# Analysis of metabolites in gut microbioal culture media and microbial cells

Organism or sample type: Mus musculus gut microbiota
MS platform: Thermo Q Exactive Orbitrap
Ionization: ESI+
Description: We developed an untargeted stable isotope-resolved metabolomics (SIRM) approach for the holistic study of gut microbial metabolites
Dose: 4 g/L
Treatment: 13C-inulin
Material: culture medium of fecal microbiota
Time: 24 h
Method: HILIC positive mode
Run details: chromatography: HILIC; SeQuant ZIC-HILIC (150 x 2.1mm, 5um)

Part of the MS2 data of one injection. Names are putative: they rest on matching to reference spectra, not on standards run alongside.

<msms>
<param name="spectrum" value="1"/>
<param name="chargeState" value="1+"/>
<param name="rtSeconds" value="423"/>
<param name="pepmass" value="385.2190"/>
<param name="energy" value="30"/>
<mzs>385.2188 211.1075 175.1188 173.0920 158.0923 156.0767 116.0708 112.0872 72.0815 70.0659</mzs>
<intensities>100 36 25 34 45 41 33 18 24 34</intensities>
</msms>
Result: Formula C16H28N6O5 ([M+H]+), rings plus double bonds: 6. No structure assigned.
Peaks:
- 70.0659 C4H8N+
- 72.0815 C4H10N+
- 112.0872 C5H10N3+
- 116.0708 C5H10NO2+
- 156.0767 C6H10N3O2+
- 158.0923 C6H12N3O2+
- 173.0920 C7H13N2O3+
- 175.1188 C6H15N4O2+
- 211.1075 C10H15N2O3+ (C6H14N4O2 lost)
- 385.2188 C16H29N6O5+ (precursor)

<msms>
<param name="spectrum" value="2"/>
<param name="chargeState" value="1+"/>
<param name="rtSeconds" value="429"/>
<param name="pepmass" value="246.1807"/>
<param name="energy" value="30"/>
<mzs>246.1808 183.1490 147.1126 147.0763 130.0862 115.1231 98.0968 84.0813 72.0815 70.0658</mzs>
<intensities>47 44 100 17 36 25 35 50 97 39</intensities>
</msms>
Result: C11H24N3O3+; most likely C11H23N3O3 as [M+H]+. No structure assigned. Class: Carboxylic acids and derivatives. Confidence 0.98.
Peaks:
- 70.0658 C4H8N+ (C7H16N2O3 lost)
- 72.0815 C4H10N+ (C7H14N2O3 lost)
- 84.0813 C5H10N+ (C6H14N2O3 lost)
- 98.0968 C6H12N+ (C5H12N2O3 lost)
- 115.1231 C6H15N2+ (C5H9NO3 lost)
- 130.0862 C6H12NO2+ (C5H12N2O lost)
- 147.0763 C5H11N2O3+ (C6H13N lost)
- 147.1126 C6H15N2O2+ (C5H9NO lost)
- 183.1490 C10H19N2O+ (CH5NO2 lost)
- 246.1808 C11H24N3O3+ (precursor)

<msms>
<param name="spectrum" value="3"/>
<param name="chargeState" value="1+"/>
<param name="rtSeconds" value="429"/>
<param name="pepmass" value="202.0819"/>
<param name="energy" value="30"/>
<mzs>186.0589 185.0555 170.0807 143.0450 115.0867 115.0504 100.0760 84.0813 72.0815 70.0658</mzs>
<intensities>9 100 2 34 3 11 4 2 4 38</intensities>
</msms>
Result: Ion formula C7H12N3O4+; adduct and structure open. Confidence 1.00.
Peaks:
- 70.0658 C4H8N+ (C3H4N2O4 lost)
- 115.0504 C4H7N2O2+ (C3H5NO2 lost)
- 143.0450 C5H7N2O3+ (C2H5NO lost)
- 185.0555 C7H9N2O4+ (NH3 lost)

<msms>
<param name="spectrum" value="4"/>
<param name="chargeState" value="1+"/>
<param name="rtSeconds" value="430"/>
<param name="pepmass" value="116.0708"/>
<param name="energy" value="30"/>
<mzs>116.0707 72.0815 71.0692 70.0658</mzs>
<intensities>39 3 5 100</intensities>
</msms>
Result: Ion formula C5H10NO2+; adduct and structure open. Class: Carboxylic acids and derivatives. Confidence 1.00.
Peaks:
- 70.0658 C4H8N+ (CH2O2 lost)
- 116.0707 C5H10NO2+ (precursor)
Chance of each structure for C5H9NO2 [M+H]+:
- Proline, O=C(O)C1CCCN1 (0.18)
- 2-amino-3-methylbut-3-enoic acid, C=C(C)C(N)C(=O)O (0.03)
- something else (0.79)

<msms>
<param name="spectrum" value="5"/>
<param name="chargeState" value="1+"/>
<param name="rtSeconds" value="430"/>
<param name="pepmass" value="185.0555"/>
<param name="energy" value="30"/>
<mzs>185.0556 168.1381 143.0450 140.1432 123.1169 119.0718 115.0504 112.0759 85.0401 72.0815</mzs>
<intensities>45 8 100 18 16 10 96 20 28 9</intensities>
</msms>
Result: Ion formula C7H9N2O4+; adduct and structure open. Confidence 0.97.
Peaks:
- 85.0401 C3H5N2O+ (C4H4O3 lost)
- 115.0504 C4H7N2O2+ (C3H2O2 lost)
- 143.0450 C5H7N2O3+ (C2H2O lost)
- 185.0556 C7H9N2O4+ (precursor)

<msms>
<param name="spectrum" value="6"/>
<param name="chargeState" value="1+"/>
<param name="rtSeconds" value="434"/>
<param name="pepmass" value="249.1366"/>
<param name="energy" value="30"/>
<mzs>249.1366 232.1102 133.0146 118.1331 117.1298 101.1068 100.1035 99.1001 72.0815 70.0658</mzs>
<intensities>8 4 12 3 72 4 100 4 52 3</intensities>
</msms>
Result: Unknown.

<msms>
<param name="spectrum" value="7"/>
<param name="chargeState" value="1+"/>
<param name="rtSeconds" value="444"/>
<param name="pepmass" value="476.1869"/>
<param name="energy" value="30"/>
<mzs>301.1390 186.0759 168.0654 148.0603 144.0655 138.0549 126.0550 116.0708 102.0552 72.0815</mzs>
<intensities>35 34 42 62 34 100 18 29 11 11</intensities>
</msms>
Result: Level 3: C19H29N3O11 | [M+H]+ | (anNAM)-Ae or isomer | OC(=O)CCC(NC(=O)C(C)NC(=O)C(C)OC1C(O)C2COC(O2)C1NC(C)=O)C(=O)O.
Peaks:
- 102.0552 C4H8NO2+
- 116.0708 C5H10NO2+
- 126.0550 C6H8NO2+
- 138.0549 C7H8NO2+
- 144.0655 C6H10NO3+
- 148.0603 C5H10NO4+
- 168.0654 C8H10NO3+
- 186.0759 C8H12NO4+
- 301.1390 C13H21N2O6+ (C6H9NO5 lost)

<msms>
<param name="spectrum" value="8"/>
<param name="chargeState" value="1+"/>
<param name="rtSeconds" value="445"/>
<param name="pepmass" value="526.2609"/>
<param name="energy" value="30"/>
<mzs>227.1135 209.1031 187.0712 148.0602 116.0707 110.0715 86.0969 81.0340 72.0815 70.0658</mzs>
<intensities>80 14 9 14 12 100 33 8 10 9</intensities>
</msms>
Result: C22H36N7O8+; most likely C22H35N7O8 as [M+H]+. No structure assigned. Class: Polypeptides. Confidence 0.95.
Peaks:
- 70.0658 C4H8N+
- 72.0815 C4H10N+
- 81.0340 C5H5O+
- 86.0969 C5H12N+
- 110.0715 C5H8N3+
- 116.0707 C5H10NO2+
- 148.0602 C5H10NO4+
- 187.0712 C7H11N2O4+
Chance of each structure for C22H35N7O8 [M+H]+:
- CCC(C)C(NC(=O)CNC(=O)C(N)CCC(=O)O)C(=O)NC(Cc1cnc[nH]1)C(=O)NC(C)C(=O)O (in silico) (0.14)
- CC(C)CC(NC(=O)CNC(=O)C(N)CCC(=O)O)C(=O)NC(Cc1cnc[nH]1)C(=O)NC(C)C(=O)O (0.08)
- something else (0.78)
